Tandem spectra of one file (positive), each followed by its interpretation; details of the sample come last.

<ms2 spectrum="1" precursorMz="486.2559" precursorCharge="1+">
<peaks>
  <ion mz="245.110" intensity="100" label="C5H17N4O7+"/>
  <ion mz="86.089" intensity="25"/>
  <ion mz="242.147" intensity="16" label="C6H20N5O5+"/>
  <ion mz="246.117" intensity="8" label="C8H16N5O4+"/>
  <ion mz="148.056" intensity="7"/>
  <ion mz="225.121" intensity="6"/>
  <ion mz="131.112" intensity="5"/>
  <ion mz="214.150" intensity="4"/>
</peaks>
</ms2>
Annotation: The ion is C21H36N5O8+. It comes off at 40 s.

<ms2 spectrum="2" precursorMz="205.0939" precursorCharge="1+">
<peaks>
  <ion mz="188.067" intensity="100" label="C6H10N3O4+ (loss of NH3)"/>
  <ion mz="146.055" intensity="26" label="C4H8N3O3+ (loss of C2H5NO)"/>
  <ion mz="189.070" intensity="11"/>
  <ion mz="118.058" intensity="11"/>
  <ion mz="144.075" intensity="8"/>
  <ion mz="159.086" intensity="7" label="C5H11N4O2+ (loss of CH2O2)"/>
  <ion mz="205.094" intensity="5" label="C6H13N4O4+ precursor"/>
  <ion mz="132.075" intensity="5"/>
  <ion mz="143.067" intensity="5"/>
  <ion mz="170.055" intensity="3"/>
</peaks>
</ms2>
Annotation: The ion is C6H13N4O4+. Possibly formed in the source. It comes off at 51 s.

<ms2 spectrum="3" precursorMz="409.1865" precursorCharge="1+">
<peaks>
  <ion mz="188.067" intensity="100" label="C6H10N3O4+"/>
  <ion mz="205.094" intensity="56"/>
  <ion mz="146.055" intensity="27" label="C4H8N3O3+"/>
  <ion mz="189.070" intensity="13"/>
  <ion mz="144.075" intensity="12"/>
  <ion mz="118.058" intensity="9"/>
  <ion mz="206.096" intensity="8"/>
  <ion mz="159.087" intensity="7" label="C5H11N4O2+"/>
  <ion mz="170.056" intensity="6" label="C6H8N3O3+"/>
  <ion mz="132.076" intensity="5" label="C4H10N3O2+"/>
  <ion mz="147.057" intensity="5"/>
  <ion mz="143.066" intensity="4"/>
</peaks>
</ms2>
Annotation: The ion is C22H25N4O4+. Likely class: Indoles and derivatives. It comes off at 51 s.

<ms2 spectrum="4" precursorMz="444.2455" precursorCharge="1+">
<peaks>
  <ion mz="244.127" intensity="100" label="C10H18N3O4+"/>
  <ion mz="230.110" intensity="16"/>
  <ion mz="147.071" intensity="12"/>
  <ion mz="245.130" intensity="9"/>
  <ion mz="173.124" intensity="7"/>
  <ion mz="86.088" intensity="7"/>
  <ion mz="130.045" intensity="4"/>
</peaks>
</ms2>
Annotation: Ion C19H34N5O7+, likely [M+H]+ of C19H33N5O7; structure open. It comes off at 51 s.
Candidates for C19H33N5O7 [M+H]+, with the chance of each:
  CCC(C)C(NC(=O)C(N)CO)C(=O)N1CCCC1C(=O)NC(CCC(N)=O)C(=O)O (in silico), p=13%
  CC(C)CC(NC(=O)C(N)CO)C(=O)N1CCCC1C(=O)NC(CCC(N)=O)C(=O)O (in silico), p=6%
  something else, p=81%

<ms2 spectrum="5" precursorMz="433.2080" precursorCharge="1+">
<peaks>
  <ion mz="188.067" intensity="100" label="C6H10N3O4+"/>
  <ion mz="205.093" intensity="54" label="C6H13N4O4+"/>
  <ion mz="146.054" intensity="34"/>
  <ion mz="118.058" intensity="14"/>
  <ion mz="189.071" intensity="10"/>
  <ion mz="144.073" intensity="7"/>
  <ion mz="159.086" intensity="5"/>
  <ion mz="143.067" intensity="5"/>
  <ion mz="170.056" intensity="4"/>
  <ion mz="206.100" intensity="3"/>
  <ion mz="147.058" intensity="3"/>
</peaks>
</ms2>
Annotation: Ion C21H29N4O6+, likely [M+H]+ of C21H28N4O6; structure open. It comes off at 53 s.

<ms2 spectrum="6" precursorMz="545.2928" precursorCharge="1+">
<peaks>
  <ion mz="215.136" intensity="100"/>
  <ion mz="331.160" intensity="55" label="C13H23N4O6+"/>
  <ion mz="316.185" intensity="46" label="C14H26N3O5+"/>
  <ion mz="230.110" intensity="45"/>
  <ion mz="527.283" intensity="24" label="C23H39N6O8+ (loss of H2O)"/>
  <ion mz="119.075" intensity="17"/>
  <ion mz="545.292" intensity="13" label="C23H41N6O9+ precursor"/>
  <ion mz="216.139" intensity="11"/>
  <ion mz="332.161" intensity="8"/>
  <ion mz="528.287" intensity="7"/>
  <ion mz="298.173" intensity="7"/>
  <ion mz="317.188" intensity="6"/>
  <ion mz="231.114" intensity="4"/>
  <ion mz="140.065" intensity="4"/>
</peaks>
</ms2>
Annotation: Ion C23H41N6O9+, likely [M+H]+ of C23H40N6O9; structure open. Likely class: Carboxylic acids and derivatives. It comes off at 59 s.
Candidates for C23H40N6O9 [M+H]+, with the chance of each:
  CC(C)C(NC(=O)C1CCCN1C(=O)C(NC(=O)C(CCC(N)=O)NC(=O)C(N)C(C)O)C(C)O)C(=O)O (in silico), p=22%
  something else, p=78%

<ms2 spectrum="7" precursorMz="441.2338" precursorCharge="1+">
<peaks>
  <ion mz="326.170" intensity="100" label="C15H24N3O5+"/>
  <ion mz="227.100" intensity="72"/>
  <ion mz="441.234" intensity="70" label="C20H33N4O7+ precursor"/>
  <ion mz="169.129" intensity="61"/>
  <ion mz="197.125" intensity="39" label="C5H17N4O4+"/>
  <ion mz="245.112" intensity="32" label="C10H17N2O5+"/>
  <ion mz="116.063" intensity="26" label="C9H8+•"/>
  <ion mz="170.131" intensity="10"/>
  <ion mz="327.173" intensity="9"/>
  <ion mz="344.181" intensity="8" label="C15H26N3O6+ (loss of C5H7NO)"/>
  <ion mz="244.127" intensity="7" label="C10H18N3O4+"/>
  <ion mz="298.176" intensity="6" label="C14H24N3O4+"/>
  <ion mz="84.036" intensity="5"/>
  <ion mz="201.118" intensity="4"/>
</peaks>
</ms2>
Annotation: Ion C20H33N4O7+, likely [M+H]+ of C20H32N4O7; structure open. It comes off at 60 s.
Candidates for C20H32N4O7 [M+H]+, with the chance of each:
  CC(C)C(NC(=O)C1CCCN1)C(=O)NC(CCC(=O)O)C(=O)N1CCCC1C(=O)O (in silico), p=14%
  something else, p=86%

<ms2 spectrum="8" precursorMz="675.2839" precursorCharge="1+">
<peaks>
  <ion mz="332.145" intensity="100"/>
  <ion mz="675.284" intensity="15" label="C27H43N6O14+ precursor"/>
  <ion mz="333.148" intensity="14"/>
  <ion mz="245.074" intensity="10"/>
  <ion mz="217.078" intensity="8"/>
  <ion mz="235.091" intensity="6" label="C8H15N2O6+"/>
  <ion mz="185.089" intensity="5"/>
  <ion mz="199.067" intensity="5"/>
  <ion mz="157.094" intensity="5"/>
  <ion mz="344.150" intensity="4"/>
  <ion mz="441.198" intensity="4"/>
  <ion mz="181.056" intensity="3"/>
  <ion mz="657.272" intensity="3"/>
  <ion mz="227.063" intensity="3"/>
</peaks>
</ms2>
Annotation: Ion C27H43N6O14+, likely [M+H]+ of C27H42N6O14; structure open. Likely class: Polypeptides. It comes off at 66 s.
Candidates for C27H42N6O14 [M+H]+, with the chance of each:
  CC(C)C(NC(=O)C(CC(=O)O)NC(=O)C(N)CCC(=O)O)C(=O)N1CCCC1C(=O)NC(CO)C(=O)NC(CCC(=O)O)C(=O)O (in silico), p=11%
  CC(C)C(NC(=O)C(CCC(=O)O)NC(=O)C(N)CC(=O)O)C(=O)N1CCCC1C(=O)NC(CO)C(=O)NC(CCC(=O)O)C(=O)O (in silico), p=4%
  something else, p=85%

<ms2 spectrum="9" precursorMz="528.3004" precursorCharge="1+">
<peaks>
  <ion mz="528.299" intensity="100" label="C24H42N5O8+ precursor"/>
  <ion mz="312.189" intensity="86"/>
  <ion mz="217.116" intensity="64"/>
  <ion mz="318.163" intensity="51"/>
  <ion mz="183.144" intensity="31"/>
  <ion mz="211.137" intensity="15"/>
  <ion mz="218.114" intensity="12"/>
  <ion mz="510.287" intensity="11" label="C24H40N5O7+ (loss of H2O)"/>
  <ion mz="319.164" intensity="7"/>
  <ion mz="199.102" intensity="7" label="C4H15N4O5+"/>
  <ion mz="86.088" intensity="6"/>
  <ion mz="257.108" intensity="6"/>
  <ion mz="360.691" intensity="6"/>
  <ion mz="313.195" intensity="6"/>
</peaks>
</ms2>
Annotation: Ion C24H42N5O8+, likely [M+H]+ of C24H41N5O8; structure open. Likely class: Polypeptides. It comes off at 106 s.
Candidates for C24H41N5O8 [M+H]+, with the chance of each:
  CCC(C)C(NC(=O)C1CCCN1)C(=O)NC(C(=O)N1CCCC1C(=O)NC(C(=O)O)C(C)O)C(C)O (in silico), p=8%
  CC(C)CC(NC(=O)C1CCCN1)C(=O)NC(C(=O)N1CCCC1C(=O)NC(C(=O)O)C(C)O)C(C)O (in silico), p=5%
  something else, p=87%

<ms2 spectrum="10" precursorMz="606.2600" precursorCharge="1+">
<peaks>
  <ion mz="475.163" intensity="100" label="C18H27N4O11+"/>
  <ion mz="606.256" intensity="92" label="C24H40N5O13+ precursor"/>
  <ion mz="231.092" intensity="81"/>
  <ion mz="346.122" intensity="62"/>
  <ion mz="203.097" intensity="59"/>
  <ion mz="376.171" intensity="58" label="C15H26N3O8+"/>
  <ion mz="245.074" intensity="51"/>
  <ion mz="217.075" intensity="36" label="C15H9N2+"/>
  <ion mz="447.171" intensity="23" label="C17H27N4O10+"/>
  <ion mz="243.129" intensity="23" label="C6H19N4O6+"/>
  <ion mz="588.263" intensity="20"/>
  <ion mz="181.055" intensity="20"/>
  <ion mz="358.163" intensity="20" label="C17H26O8+•"/>
  <ion mz="476.167" intensity="20"/>
</peaks>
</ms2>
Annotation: Ion C24H40N5O13+, likely [M+H]+ of C24H39N5O13; structure open. It comes off at 110 s.

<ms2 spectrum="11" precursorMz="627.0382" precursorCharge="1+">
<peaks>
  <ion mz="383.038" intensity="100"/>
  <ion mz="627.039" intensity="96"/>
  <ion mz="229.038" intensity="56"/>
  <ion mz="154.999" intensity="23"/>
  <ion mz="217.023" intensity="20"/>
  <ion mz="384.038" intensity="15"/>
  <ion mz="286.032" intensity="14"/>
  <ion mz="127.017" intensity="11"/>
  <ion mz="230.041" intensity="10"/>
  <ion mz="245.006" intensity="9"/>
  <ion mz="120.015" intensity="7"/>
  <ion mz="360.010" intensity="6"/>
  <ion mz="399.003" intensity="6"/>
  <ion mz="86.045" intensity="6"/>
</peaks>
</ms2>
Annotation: Formula only (level 4): C16H15FN8O16S, [M+H]+. It comes off at 161 s.

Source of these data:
Organism listed for the study: Homo sapiens
MS platform: maXis
Preparation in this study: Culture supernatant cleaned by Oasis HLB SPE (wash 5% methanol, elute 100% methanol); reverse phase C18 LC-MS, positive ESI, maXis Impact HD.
Setting: aerobic
Strain: Escherichia coli MS 110-3
Medium: tryptic soy broth
Extract: SPE, 100% methanol elution
Material: culture supernatant
Method: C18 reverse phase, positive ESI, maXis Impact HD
Dataset: HMP cultures full set
